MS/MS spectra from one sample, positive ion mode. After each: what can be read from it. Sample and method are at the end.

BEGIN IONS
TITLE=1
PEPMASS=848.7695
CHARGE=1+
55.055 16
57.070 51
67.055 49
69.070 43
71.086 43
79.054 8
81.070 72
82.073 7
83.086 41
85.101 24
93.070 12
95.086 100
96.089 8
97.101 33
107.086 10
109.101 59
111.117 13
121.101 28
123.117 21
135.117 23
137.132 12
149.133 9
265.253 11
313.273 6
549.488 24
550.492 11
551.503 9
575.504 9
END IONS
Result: Ion formula probably C53H102NO6+. It comes off at 424 s.
Assigned peaks: 55.055: C4H7+; 57.070: C4H9+; 67.055: C5H7+; 69.070: C5H9+; 71.086: C5H11+; 79.054: C6H7+; 81.070: C6H9+; 83.086: C6H11+; 85.101: C6H13+; 93.070: C7H9+; 95.086: C7H11+; 97.101: C7H13+; 107.086: C8H11+; 109.101: C8H13+; 111.117: C8H15+; 121.101: C9H13+; 123.117: C9H15+; 135.117: C10H15+; 137.132: C10H17+; 149.133: C11H17+; 265.253: C18H33O+; 313.273: C19H37O3+; 549.488: C35H65O4+; 551.503: C35H67O4+; 575.504: C37H67O4+

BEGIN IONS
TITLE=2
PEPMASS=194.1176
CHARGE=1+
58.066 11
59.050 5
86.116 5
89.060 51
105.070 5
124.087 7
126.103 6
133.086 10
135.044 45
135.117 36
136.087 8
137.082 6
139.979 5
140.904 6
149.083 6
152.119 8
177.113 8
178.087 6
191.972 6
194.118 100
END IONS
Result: C11H16NO2+; most likely C11H15NO2 as [M+H]+. No structure assigned. It comes off at 424 s.
Assigned peaks: 58.066: C3H8N+; 59.050: C3H7O+; 105.070: C8H9+; 135.044: C8H7O2+; 135.117: C10H15+; 178.087: C10H12NO2+; 194.118: C11H16NO2+ (precursor)
Candidates for C11H15NO2 [M+H]+, with the chance of each: 3,4-Methylenedioxy-N-methylamphetamine (MDMA), CNC(C)Cc1ccc2c(c1)OCO2 (0.12); CCC(N)Cc1ccc2cc1OCO2 (0.06); 1,3-Benzodioxolylbutanamine, CCC(N)Cc1ccc2c(c1)OCO2 (0.04); not listed (0.78)

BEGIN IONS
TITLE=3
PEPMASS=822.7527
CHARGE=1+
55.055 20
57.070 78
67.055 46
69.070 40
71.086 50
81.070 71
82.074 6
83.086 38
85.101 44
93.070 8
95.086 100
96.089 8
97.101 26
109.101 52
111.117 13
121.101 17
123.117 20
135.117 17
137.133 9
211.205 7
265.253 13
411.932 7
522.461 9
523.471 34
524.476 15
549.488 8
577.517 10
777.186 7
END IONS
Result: Level 3: TG 48:1 | C51H96O6 | [M+NH4]+. It comes off at 425 s.
Assigned peaks: 55.055: C4H7+; 57.070: C4H9+; 67.055: C5H7+; 69.070: C5H9+; 71.086: C5H11+; 81.070: C6H9+; 83.086: C6H11+; 85.101: C6H13+; 93.070: C7H9+; 95.086: C7H11+; 97.101: C7H13+; 109.101: C8H13+; 111.117: C8H15+; 121.101: C9H13+; 123.117: C9H15+; 135.117: C10H15+; 137.133: C10H17+; 211.205: C14H27O+; 265.253: C18H33O+; 523.471: C33H63O4+; 549.488: C35H65O4+

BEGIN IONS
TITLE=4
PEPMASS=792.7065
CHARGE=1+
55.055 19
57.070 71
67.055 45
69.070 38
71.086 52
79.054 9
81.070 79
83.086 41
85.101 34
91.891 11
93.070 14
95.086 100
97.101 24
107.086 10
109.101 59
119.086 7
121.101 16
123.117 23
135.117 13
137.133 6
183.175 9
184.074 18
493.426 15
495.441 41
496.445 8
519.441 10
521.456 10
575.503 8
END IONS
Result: Ion formula probably C49H94NO6+. It comes off at 426 s.
Assigned peaks: 55.055: C4H7+; 57.070: C4H9+; 67.055: C5H7+; 69.070: C5H9+; 71.086: C5H11+; 79.054: C6H7+; 81.070: C6H9+; 83.086: C6H11+; 85.101: C6H13+; 93.070: C7H9+; 95.086: C7H11+; 97.101: C7H13+; 107.086: C8H11+; 109.101: C8H13+; 119.086: C9H11+; 121.101: C9H13+; 123.117: C9H15+; 135.117: C10H15+; 137.133: C10H17+; 183.175: C12H23O+; 184.074: C9H12O4+•; 493.426: C31H57O4+; 495.441: C31H59O4+; 519.441: C33H59O4+; 521.456: C33H61O4+; 575.503: C37H67O4+

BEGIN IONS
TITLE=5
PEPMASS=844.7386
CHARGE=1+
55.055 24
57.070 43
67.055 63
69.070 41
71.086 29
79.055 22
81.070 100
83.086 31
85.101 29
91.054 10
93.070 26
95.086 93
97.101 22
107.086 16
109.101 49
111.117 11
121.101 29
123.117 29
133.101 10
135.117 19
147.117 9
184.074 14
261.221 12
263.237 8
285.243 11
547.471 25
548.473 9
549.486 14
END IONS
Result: Ion formula C51H99NNaO6+; adduct and structure open. This ion alone may not settle the call. It comes off at 426 s.
Assigned peaks: 55.055: C4H7+; 57.070: C4H9+; 67.055: C5H7+; 69.070: C5H9+; 71.086: C5H11+; 79.055: C6H7+; 81.070: C6H9+; 83.086: C6H11+; 85.101: C6H13+; 91.054: C7H7+; 93.070: C7H9+; 95.086: C7H11+; 97.101: C7H13+; 107.086: C8H11+; 109.101: C8H13+; 111.117: C8H15+; 121.101: C9H13+; 123.117: C9H15+; 133.101: C10H13+; 135.117: C10H15+; 147.117: C11H15+; 261.221: C18H29O+; 263.237: C18H31O+; 285.243: C17H33O3+; 549.486: C33H66NaO4+

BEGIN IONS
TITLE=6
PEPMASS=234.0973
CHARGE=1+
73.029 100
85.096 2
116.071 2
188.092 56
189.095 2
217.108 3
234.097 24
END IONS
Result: Ion formula C9H16NO6+; adduct and structure open. It comes off at 427 s.
Assigned peaks: 73.029: C3H5O2+; 188.092: C8H14NO4+; 234.097: C9H16NO6+ (precursor)
Candidates for C9H15NO6 [M+H]+, with the chance of each: 2-[bis(2-formyloxyethyl)amino]ethyl formate, O=COCCN(CCOC=O)CCOC=O (0.42); 3-[bis(2-formyloxyethyl)amino]propanoic acid, O=COCCN(CCOC=O)CCC(=O)O (0.05); 3-[bis(2-carboxyethyl)amino]propanoic acid, O=C(O)CCN(CCC(=O)O)CCC(=O)O (0.04); not listed (0.49)

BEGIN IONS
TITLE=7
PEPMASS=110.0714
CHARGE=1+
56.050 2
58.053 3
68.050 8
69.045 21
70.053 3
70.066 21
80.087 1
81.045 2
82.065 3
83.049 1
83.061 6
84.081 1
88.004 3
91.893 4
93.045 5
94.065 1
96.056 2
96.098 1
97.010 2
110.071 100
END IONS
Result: Ion formula C5H8N3+; adduct and structure open. It comes off at 428 s.
Assigned peaks: 56.050: C3H6N+; 68.050: C4H6N+; 69.045: C3H5N2+; 70.066: C4H8N+; 81.045: C4H5N2+; 83.061: C4H7N2+; 93.045: C5H5N2+; 96.056: C4H6N3+; 110.071: C5H8N3+ (precursor)

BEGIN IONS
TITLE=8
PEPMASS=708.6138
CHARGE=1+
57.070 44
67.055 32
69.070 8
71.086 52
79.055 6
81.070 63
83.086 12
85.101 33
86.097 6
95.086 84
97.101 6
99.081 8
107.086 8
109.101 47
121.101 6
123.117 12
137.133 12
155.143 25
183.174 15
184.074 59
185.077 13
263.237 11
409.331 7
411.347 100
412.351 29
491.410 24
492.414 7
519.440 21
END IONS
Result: triacylglycerol; TG 40:2; C43H78O6; [M+NH4]+. It comes off at 429 s.
Assigned peaks: 57.070: C4H9+; 67.055: C5H7+; 69.070: C5H9+; 71.086: C5H11+; 79.055: C6H7+; 81.070: C6H9+; 83.086: C6H11+; 85.101: C6H13+; 95.086: C7H11+; 97.101: C7H13+; 99.081: C6H11O+; 107.086: C8H11+; 109.101: C8H13+; 121.101: C9H13+; 123.117: C9H15+; 137.133: C10H17+; 155.143: C10H19O+; 183.174: C12H23O+; 263.237: C18H31O+; 409.331: C25H45O4+; 411.347: C25H47O4+; 491.410: C31H55O4+; 519.440: C33H59O4+

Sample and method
Acquired on: Q Exactive
Run type: blank
Method: solvent blank
